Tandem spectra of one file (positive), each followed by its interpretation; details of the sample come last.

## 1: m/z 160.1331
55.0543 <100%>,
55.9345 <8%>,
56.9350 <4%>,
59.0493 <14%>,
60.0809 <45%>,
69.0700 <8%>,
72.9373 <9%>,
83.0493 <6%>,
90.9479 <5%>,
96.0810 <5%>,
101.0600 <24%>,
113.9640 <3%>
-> The ion is C8H18NO2+. It comes off at 0.9 min.

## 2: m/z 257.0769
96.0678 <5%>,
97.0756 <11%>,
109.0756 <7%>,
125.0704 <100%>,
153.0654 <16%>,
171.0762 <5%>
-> Main product ions: 153.0654 C7H9N2O2+, 125.0704 C6H9N2O+, 109.0756 C6H9N2+, 97.0756 C5H9N2+. The ion is C10H13N2O6+. It comes off at 0.9 min.
Ranked candidates for C10H12N2O6 [M+H]+: Cn1cncc1CC(OC(=O)CC(=O)O)C(=O)O (in silico): 12% | other: 88%

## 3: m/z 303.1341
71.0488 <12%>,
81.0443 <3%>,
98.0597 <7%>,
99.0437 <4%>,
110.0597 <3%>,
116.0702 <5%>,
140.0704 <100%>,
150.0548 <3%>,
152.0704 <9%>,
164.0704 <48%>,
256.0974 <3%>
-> C16H19N2O4+; most likely C16H18N2O4 as [M+H]+. No structure assigned. It comes off at 0.9 min.
Ranked candidates for C16H18N2O4 [M+H]+: Cc1ncc(CO)c(C2NCCc3cc(O)c(O)cc32)c1O: 24% | N=C(CCc1noc2c1C(=O)CCC2)C1=C(O)CCCC1=O: 5% | Cc1cc(O)c(C2NCCc3cc(O)c(O)cc32)c(=O)n1C (in silico): 3% | other: 68%

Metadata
Source: Piper arboreum
Study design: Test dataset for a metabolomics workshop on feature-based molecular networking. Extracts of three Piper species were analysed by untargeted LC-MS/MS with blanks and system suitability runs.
Run details: method: Orbitrap ID-X, LC-MS/MS
Dataset: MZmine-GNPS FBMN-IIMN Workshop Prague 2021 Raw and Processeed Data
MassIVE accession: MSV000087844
